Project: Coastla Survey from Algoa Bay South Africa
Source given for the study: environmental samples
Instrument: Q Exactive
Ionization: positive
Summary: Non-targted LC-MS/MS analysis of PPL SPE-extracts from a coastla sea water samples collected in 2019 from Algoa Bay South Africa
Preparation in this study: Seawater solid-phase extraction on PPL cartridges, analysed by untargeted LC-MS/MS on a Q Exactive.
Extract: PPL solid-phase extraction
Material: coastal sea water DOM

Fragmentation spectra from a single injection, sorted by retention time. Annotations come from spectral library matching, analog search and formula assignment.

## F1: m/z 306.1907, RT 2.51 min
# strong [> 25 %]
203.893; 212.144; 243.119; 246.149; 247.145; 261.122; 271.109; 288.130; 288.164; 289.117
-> Unknown.

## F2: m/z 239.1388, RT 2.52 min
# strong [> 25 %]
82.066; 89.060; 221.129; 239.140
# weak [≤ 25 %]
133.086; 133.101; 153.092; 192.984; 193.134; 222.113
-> Ion formula C12H19N2O3+; adduct and structure open. (p = 0.97).
Assigned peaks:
  239.140 = C12H19N2O3+ precursor
  222.113 = C12H16NO3+ loss of NH3
  221.129 = C12H17N2O2+ loss of H2O
  193.134 = C11H17N2O+ loss of CH2O2
  153.092 = C9H13O2+ loss of C3H6N2O
  82.066 = C5H8N+

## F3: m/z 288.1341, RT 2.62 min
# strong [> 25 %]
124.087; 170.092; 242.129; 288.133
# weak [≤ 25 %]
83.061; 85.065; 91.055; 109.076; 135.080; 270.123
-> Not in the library, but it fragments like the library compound (O=C(Cc1ccccc1)NC(Cc1cnc[nH]1)C(=O)O) offset by +14.0157 = +CH2. So [M+H]+ of C15H17N3O3. Reads as one more CH2 (methylated form or homolog).
Assigned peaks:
  288.133 = C15H18N3O3+ precursor
  270.123 = C15H16N3O2+ loss of H2O
  242.129 = C14H16N3O+ loss of CH2O2
  170.092 = C7H12N3O2+
  124.087 = C6H10N3+
  109.076 = C6H9N2+
  91.055 = C7H7+
  83.061 = C4H7N2+

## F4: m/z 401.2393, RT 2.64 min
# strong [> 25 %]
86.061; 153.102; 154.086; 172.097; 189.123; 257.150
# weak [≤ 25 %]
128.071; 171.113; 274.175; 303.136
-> Ion C18H33N4O6+, likely [M+H]+ of C18H32N4O6; structure open. Class: Carboxylic acids and derivatives. (p = 0.93).
Assigned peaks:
  257.150 = C12H21N2O4+
  189.123 = C8H17N2O3+
  172.097 = C8H14NO3+
  171.113 = C8H15N2O2+
  154.086 = C8H12NO2+
  153.102 = C8H13N2O+
  128.071 = C6H10NO2+
  86.061 = C4H8NO+
Structure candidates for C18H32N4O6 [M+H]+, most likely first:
  0.11 CC(=O)NCCCC(=O)NCCCC(=O)NCCCC(=O)NCCCC(=O)O (in silico)
  0.89 something else

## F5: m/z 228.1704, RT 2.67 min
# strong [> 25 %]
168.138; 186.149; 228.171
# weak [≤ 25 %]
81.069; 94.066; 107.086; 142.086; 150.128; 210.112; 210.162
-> Best ion formula, uncertain: C11H22N3O2+. (p = 0.80).
Assigned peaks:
  228.171 = C11H22N3O2+ precursor
  186.149 = C10H20NO2+ loss of CH2N2
  168.138 = C10H18NO+ loss of CH4N2O
  150.128 = C10H16N+ loss of CH6N2O2
  142.086 = C7H12NO2+ loss of C4H10N2
  107.086 = C8H11+

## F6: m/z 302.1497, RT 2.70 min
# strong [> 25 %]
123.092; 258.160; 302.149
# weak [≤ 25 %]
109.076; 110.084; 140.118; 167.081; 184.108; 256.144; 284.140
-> Ion C16H20N3O3+, likely [M+H]+ of C16H19N3O3; structure open. Class: Carboxylic acids and derivatives. (p = 0.78).
Assigned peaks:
  302.149 = C16H20N3O3+ precursor
  284.140 = C16H18N3O2+ loss of H2O
  258.160 = C15H20N3O+ loss of CO2
  256.144 = C15H18N3O+ loss of CH2O2
  184.108 = C8H14N3O2+
  167.081 = C8H11N2O2+
  140.118 = C7H14N3+
  123.092 = C7H11N2+

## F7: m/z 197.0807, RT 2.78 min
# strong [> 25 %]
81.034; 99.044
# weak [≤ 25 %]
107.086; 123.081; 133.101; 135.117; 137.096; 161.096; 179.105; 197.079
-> Ion formula C10H13O4+; adduct and structure open. (p = 1.00).
Assigned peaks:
  197.079 = C10H13O4+ precursor
  123.081 = C8H11O+ loss of C2H2O3
  107.086 = C8H11+ loss of C2H2O4
  99.044 = C5H7O2+ loss of C5H6O2
  81.034 = C5H5O+

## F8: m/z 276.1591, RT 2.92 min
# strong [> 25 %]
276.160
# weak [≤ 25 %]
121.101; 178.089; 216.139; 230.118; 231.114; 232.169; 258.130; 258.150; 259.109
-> Ion formula C16H22NO3+; adduct and structure open. (p = 0.99).
Assigned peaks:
  276.160 = C16H22NO3+ precursor
  258.150 = C16H20NO2+ loss of H2O
  232.169 = C15H22NO+ loss of CO2
  230.118 = C14H16NO2+ loss of C2H6O
  216.139 = C14H18NO+ loss of C2H4O2
Structure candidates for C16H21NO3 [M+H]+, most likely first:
  0.18 Annotine, CC12CC34C5CCCN3CC=CC4(O)C1CC5OC2=O
  0.06 O=C1CC2=C(CCCN3CCC4=CCC(O)CC423)CO1
  0.76 something else

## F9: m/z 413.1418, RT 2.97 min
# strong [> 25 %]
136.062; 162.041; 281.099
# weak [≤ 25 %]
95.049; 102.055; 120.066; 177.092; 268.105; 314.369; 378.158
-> Level 2: N6-Threonylcarbamoyladenosine | C15H20N6O8 | [M+H]+ | CC(O)C(NC(=O)Nc1ncnc2c1ncn2C1OC(CO)C(O)C1O)C(=O)O. (Nucleosides, nucleotides, and analogues > Purine nucleosides).
Assigned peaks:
  136.062 = C5H6N5+ protonated adenine
  120.066 = C4H10NO3+ (*NC(C(=O)O)C(C)O)
  102.055 = C4H8NO2+

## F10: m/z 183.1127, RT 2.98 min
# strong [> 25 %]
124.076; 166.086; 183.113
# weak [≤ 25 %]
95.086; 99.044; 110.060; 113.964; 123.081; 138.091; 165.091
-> Ion C9H15N2O2+, likely [M+H]+ of C9H14N2O2; structure open. (p = 0.81).
Assigned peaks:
  183.113 = C9H15N2O2+ precursor
  166.086 = C9H12NO2+ loss of NH3
  138.091 = C8H12NO+ loss of CH3NO
  124.076 = C7H10NO+ loss of C2H5NO
  123.081 = C8H11O+ loss of CH4N2O
  110.060 = C6H8NO+ loss of C3H7NO
  99.044 = C5H7O2+ loss of C4H8N2
  95.086 = C7H11+ loss of C2H4N2O2

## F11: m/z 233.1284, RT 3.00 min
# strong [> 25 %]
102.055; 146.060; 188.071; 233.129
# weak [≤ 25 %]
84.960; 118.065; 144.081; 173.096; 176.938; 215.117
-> Ion formula C13H17N2O2+; adduct and structure open. (p = 1.00).
Assigned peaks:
  233.129 = C13H17N2O2+ precursor
  188.071 = C11H10NO2+ loss of C2H7N
  146.060 = C9H8NO+ loss of C4H9NO
  144.081 = C10H10N+ loss of C3H7NO2
  118.065 = C8H8N+
  102.055 = C4H8NO2+

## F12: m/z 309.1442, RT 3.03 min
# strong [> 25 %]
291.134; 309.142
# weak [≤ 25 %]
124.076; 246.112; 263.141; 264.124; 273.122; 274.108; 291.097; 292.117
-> No annotation.

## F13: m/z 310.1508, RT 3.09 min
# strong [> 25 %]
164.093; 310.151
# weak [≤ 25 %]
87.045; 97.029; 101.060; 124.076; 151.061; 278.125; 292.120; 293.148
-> Ion formula C13H20N5O4+; adduct and structure open. (p = 0.99).
Assigned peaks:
  310.151 = C13H20N5O4+ precursor
  278.125 = C12H16N5O3+ loss of CH4O
  164.093 = C7H10N5+
  101.060 = C5H9O2+

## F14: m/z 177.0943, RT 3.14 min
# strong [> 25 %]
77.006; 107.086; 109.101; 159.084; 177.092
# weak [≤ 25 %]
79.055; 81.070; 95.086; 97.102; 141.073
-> Unassigned.

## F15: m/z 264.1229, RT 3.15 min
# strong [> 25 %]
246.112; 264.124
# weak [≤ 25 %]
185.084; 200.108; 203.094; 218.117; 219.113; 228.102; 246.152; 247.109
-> Ion formula C14H18NO4+; adduct and structure open. (p = 1.00).
Assigned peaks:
  264.124 = C14H18NO4+ precursor
  246.112 = C14H16NO3+ loss of H2O
  228.102 = C14H14NO2+ loss of 2 H2O

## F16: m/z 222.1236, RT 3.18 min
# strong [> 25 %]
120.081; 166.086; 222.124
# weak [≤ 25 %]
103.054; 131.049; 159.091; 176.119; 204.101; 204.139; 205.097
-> Ion formula C11H16N3O2+; adduct and structure open. Class: Carboxylic acids and derivatives. (p = 1.00).
Assigned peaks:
  222.124 = C11H16N3O2+ precursor
  205.097 = C11H13N2O2+ loss of NH3
  176.119 = C10H14N3+ loss of CH2O2
  166.086 = C9H12NO2+ loss of C2H4N2
  159.091 = C10H11N2+ loss of CH5NO2
  131.049 = C9H7O+ loss of C2H9N3O
  120.081 = C8H10N+

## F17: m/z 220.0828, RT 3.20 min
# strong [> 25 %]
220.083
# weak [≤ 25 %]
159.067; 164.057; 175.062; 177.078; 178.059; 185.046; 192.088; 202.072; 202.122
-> Ion C9H10N5O2+, likely [M+H]+ of C9H9N5O2; structure open. Class: Pteridines and derivatives. (p = 0.95).
Assigned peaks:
  220.083 = C9H10N5O2+ precursor
  202.072 = C9H8N5O+ loss of H2O
  192.088 = C8H10N5O+ loss of CO
  185.046 = C9H5N4O+ loss of H2O + NH3
  177.078 = C8H9N4O+ loss of HNCO
  175.062 = C8H7N4O+ loss of CH3NO
  164.057 = C6H6N5O+ loss of C3H4O
  159.067 = C8H7N4+ loss of CH3NO2

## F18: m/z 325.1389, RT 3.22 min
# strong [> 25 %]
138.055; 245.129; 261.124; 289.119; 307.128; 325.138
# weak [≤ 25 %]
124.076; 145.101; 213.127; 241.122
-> Ion formula C15H21N2O6+; adduct and structure open. (p = 0.98).
Assigned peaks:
  325.138 = C15H21N2O6+ precursor
  289.119 = C15H17N2O4+ loss of 2 H2O
  261.124 = C14H17N2O3+ loss of CH2O2 + H2O
  245.129 = C14H17N2O2+ loss of CH4O4
  138.055 = C7H8NO2+
  124.076 = C7H10NO+

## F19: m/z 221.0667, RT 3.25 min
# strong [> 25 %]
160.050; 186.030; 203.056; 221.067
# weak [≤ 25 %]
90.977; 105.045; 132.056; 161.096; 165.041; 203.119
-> [M+H]+ of C9H8N4O3. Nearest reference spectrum 6-propionylpteridine-2,4(1H,3H)-dione, n1c(C(=O)CC)cnc2[nH]c(=O)[nH]c(=O)c12; the fit is partial, so an isomer is as likely. Class: Organoheterocyclic compounds / Pteridines and derivatives.
Assigned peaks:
  221.067 = C9H9N4O3+ precursor
  203.056 = C9H7N4O2+ loss of H2O
  165.041 = C6H5N4O2+ loss of C3H4O
  160.050 = C8H6N3O+ loss of CH3NO2
  132.056 = C7H6N3+ loss of C2H3NO3
  105.045 = C6H5N2+

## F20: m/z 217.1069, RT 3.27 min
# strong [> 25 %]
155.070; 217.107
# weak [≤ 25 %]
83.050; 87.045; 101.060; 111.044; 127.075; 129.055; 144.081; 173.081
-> Ion formula C10H17O5+; adduct and structure open. (p = 0.90).
Assigned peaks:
  217.107 = C10H17O5+ precursor
  173.081 = C8H13O4+ loss of C2H4O
  155.070 = C8H11O3+ loss of C2H6O2
  129.055 = C6H9O3+ loss of C4H8O2
  127.075 = C7H11O2+ loss of C3H6O3
  111.044 = C6H7O2+
  101.060 = C5H9O2+
  87.045 = C4H7O2+
  83.050 = C5H7O+

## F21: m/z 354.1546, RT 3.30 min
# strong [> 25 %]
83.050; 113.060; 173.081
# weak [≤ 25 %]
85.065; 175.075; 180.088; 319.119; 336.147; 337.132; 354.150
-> Ion formula C17H24NO7+; adduct and structure open. (p = 0.92).
Assigned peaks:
  319.119 = C17H19O6+ loss of H2O + NH3
  180.088 = C6H14NO5+
  175.075 = C11H11O2+
  173.081 = C8H13O4+
  113.060 = C6H9O2+
  85.065 = C5H9O+
  83.050 = C5H7O+

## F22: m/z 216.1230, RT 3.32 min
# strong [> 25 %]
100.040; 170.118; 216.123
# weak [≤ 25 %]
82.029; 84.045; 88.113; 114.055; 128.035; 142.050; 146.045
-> Ion C10H18NO4+, likely [M+H]+ of C10H17NO4; structure open. (p = 0.96).
Assigned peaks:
  216.123 = C10H18NO4+ precursor
  170.118 = C9H16NO2+ loss of CH2O2
  128.035 = C5H6NO3+ loss of C5H12O
  100.040 = C4H6NO2+
  88.113 = C5H14N+

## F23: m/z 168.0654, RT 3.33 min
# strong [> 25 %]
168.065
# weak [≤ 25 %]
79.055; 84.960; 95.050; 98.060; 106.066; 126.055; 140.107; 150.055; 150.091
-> Ion formula C8H10NO3+; adduct and structure open. (p = 0.99).
Assigned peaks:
  168.065 = C8H10NO3+ precursor
  150.055 = C8H8NO2+ loss of H2O
  126.055 = C6H8NO2+ loss of C2H2O
  106.066 = C7H8N+ loss of CH2O3
  98.060 = C5H8NO+ loss of C3H2O2
  95.050 = C6H7O+ loss of C2H3NO2
  79.055 = C6H7+ loss of C2H3NO3

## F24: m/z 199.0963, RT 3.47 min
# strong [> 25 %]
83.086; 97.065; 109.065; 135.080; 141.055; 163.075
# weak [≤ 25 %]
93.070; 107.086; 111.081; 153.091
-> Ion C10H15O4+, likely [M+H]+ of C10H14O4; structure open. (p = 0.97).
Assigned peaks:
  163.075 = C10H11O2+ loss of 2 H2O
  153.091 = C9H13O2+ loss of CH2O2
  141.055 = C7H9O3+ loss of C3H6O
  111.081 = C7H11O+ loss of C3H4O3
  109.065 = C7H9O+ loss of C3H6O3
  107.086 = C8H11+ loss of C2H4O4
  97.065 = C6H9O+
  93.070 = C7H9+
  83.086 = C6H11+

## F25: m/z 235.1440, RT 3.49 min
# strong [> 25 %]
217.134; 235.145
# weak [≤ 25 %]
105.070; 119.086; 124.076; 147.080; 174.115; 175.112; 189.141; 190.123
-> Ion formula C13H19N2O2+; adduct and structure open. (p = 0.99).
Assigned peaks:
  235.145 = C13H19N2O2+ precursor
  217.134 = C13H17N2O+ loss of H2O
  190.123 = C12H16NO+ loss of CH3NO
  175.112 = C12H15O+ loss of CH4N2O
  147.080 = C10H11O+ loss of C3H8N2O
  124.076 = C7H10NO+
  119.086 = C9H11+
  105.070 = C8H9+

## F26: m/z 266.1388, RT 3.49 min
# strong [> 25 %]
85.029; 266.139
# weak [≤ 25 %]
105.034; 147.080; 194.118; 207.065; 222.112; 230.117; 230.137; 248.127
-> Ion formula C14H20NO4+; adduct and structure open. (p = 1.00).
Assigned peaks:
  266.139 = C14H20NO4+ precursor
  230.117 = C14H16NO2+ loss of 2 H2O
  222.112 = C12H16NO3+ loss of C2H4O
  207.065 = C11H11O4+ loss of C3H9N
  194.118 = C11H16NO2+ loss of C3H4O2
  147.080 = C10H11O+
  105.034 = C7H5O+
  85.029 = C4H5O2+

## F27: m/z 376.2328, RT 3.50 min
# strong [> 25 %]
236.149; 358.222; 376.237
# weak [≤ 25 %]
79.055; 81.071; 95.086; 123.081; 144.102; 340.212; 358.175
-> Unassigned.

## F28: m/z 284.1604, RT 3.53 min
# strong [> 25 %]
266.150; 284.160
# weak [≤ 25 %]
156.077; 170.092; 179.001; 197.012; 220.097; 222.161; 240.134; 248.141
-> Best ion formula, uncertain: C13H22N3O4+. (p = 0.85).
Assigned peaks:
  284.160 = C13H22N3O4+ precursor
  266.150 = C13H20N3O3+ loss of H2O
  248.141 = C13H18N3O2+ loss of 2 H2O
  240.134 = C11H18N3O3+ loss of C2H4O
  222.161 = C12H20N3O+ loss of CH2O3
  220.097 = C12H14NO3+ loss of CH8N2O
  170.092 = C7H12N3O2+
  156.077 = C6H10N3O2+

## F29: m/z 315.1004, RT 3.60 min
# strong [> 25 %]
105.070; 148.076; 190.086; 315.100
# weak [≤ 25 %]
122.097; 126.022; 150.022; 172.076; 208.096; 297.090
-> Ion C13H19N2O5S+, likely [M+H]+ of C13H18N2O5S; structure open. (p = 0.99).
Assigned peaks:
  315.100 = C13H19N2O5S+ precursor
  297.090 = C13H17N2O4S+ loss of H2O
  208.096 = C11H14NO3+
  190.086 = C11H12NO2+
  148.076 = C9H10NO+
  126.022 = C2H8NO3S+
  122.097 = C8H12N+
  105.070 = C8H9+

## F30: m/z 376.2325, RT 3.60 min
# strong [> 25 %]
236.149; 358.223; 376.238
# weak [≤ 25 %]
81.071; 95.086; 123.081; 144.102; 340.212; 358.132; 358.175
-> Unassigned.
